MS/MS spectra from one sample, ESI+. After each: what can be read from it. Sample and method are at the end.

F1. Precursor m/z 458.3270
major (>25%): 219.1015 [C13H15O3+] 69.0699 [C5H9+] 153.0909 [C9H13O2+] 315.2317 [C21H31O2+ loss of C7H13NO2] | minor (<25%): 441.3000 [C28H41O4+ loss of NH3] 83.0855 [C6H11+] 57.0702 [C4H9+] 93.0699 [C7H9+] 147.1167 [C11H15+] 135.0804 [C9H11O+] 125.1324 [C9H17+] 423.2892 [C28H39O3+ loss of H2O + NH3] 81.0699 [C6H9+] 107.0855 [C8H11+] 125.0598 [C7H9O2+] 220.1047 95.0855 [C7H11+] 299.1638 [C19H23O3+ loss of C9H21NO]
What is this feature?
Likely formula C28H40O4 ([M+NH4]+, ion C28H44NO4+). Observed at 7.8 min.
Chance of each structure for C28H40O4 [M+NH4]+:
- (14beta,22e)-9,14-dihydroxyergosta-4,7,22-triene-3,6-dione, CC(C)C(C)C=CC(C)C1CCC2(O)C3=CC(=O)C4=CC(=O)CCC4(C)C3(O)CCC12C (0.10)
- CC(C)C(C)C=CC(C)C1CC(O)C2C3=CC(=O)OC4=CC(=O)CCC4(C)C3CCC12C (in silico) (0.03)
- not listed (0.87)

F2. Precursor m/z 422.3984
major (>25%): 340.3205 [C21H42NO2+ loss of C6H10] 283.2628 [C18H35O2+ loss of C9H17N] | minor (<25%): 102.0913 [C5H12NO+] 341.3239 422.3986 [C27H52NO2+ precursor] 84.0807 [C5H10N+] 284.2664 69.0699
Best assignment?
Ion formula C27H52NO2+; adduct and structure open. Observed at 7.8 min.

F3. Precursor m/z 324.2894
major (>25%): 62.0602 [C2H8NO+] | minor (<25%): 324.2902 [C20H38NO2+ precursor] 81.0699 [C6H9+] 95.0855 [C7H11+] 67.0543 [C5H7+] 69.0699 [C5H9+] 109.1011 [C8H13+] 83.0855 [C6H11+] 307.2644 306.2787 97.1011 123.1168 121.1013 93.0699 57.0702 107.0853 133.1009 55.0545
What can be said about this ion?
[M+H]+ of NAE 18:2, C20H37NO2. Observed at 7.8 min.

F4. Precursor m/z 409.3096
major (>25%): 409.3102 [C28H41O2+ precursor] 69.0699 [C5H9+] 268.1816 [C19H24O+•] | minor (<25%): 267.1741 [C19H23O+ loss of C9H18O] 381.3146 [C27H41O+ loss of CO] 83.0855 [C6H11+] 285.1844 [C19H25O2+ loss of C9H16] 391.2990 [C28H39O+ loss of H2O] 57.0701 [C4H9+] 173.0960 [C12H13O+] 81.0698 [C6H9+] 213.1272 [C15H17O+ loss of C13H24O] 95.0854 [C7H11+] 269.1864 107.0855 [C8H11+] 227.1428 [C16H19O+ loss of C12H22O] 109.1012 [C8H13+] 123.1167 [C9H15+]
What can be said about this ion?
Best ion formula, uncertain: C28H41O2+. Observed at 7.9 min.

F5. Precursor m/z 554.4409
major (>25%): 340.3205 [C21H42NO2+] 283.2628 [C18H35O2+] 554.4415 [C32H60NO6+ precursor] 123.1167 [C9H15+] 102.0913 [C5H12NO+] | minor (<25%): 81.0698 [C6H9+] 341.3237 115.0389 [C5H7O3+] 84.0807 [C5H10N+] 184.1695 [C11H22NO+] 284.2663 366.3358 [C23H44NO2+ loss of C9H16O4] 62.0603 95.0854 354.3356 300.2889 57.0701
Best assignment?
Ion formula C32H60NO6+; adduct and structure open. Class: Fatty Acyls. Observed at 7.9 min.

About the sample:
Sample origin: Alternaria
MS platform: Q Exactive
This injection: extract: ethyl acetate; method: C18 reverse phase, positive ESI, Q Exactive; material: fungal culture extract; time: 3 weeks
Data set: Chemical and Genetic Fungal Diversity
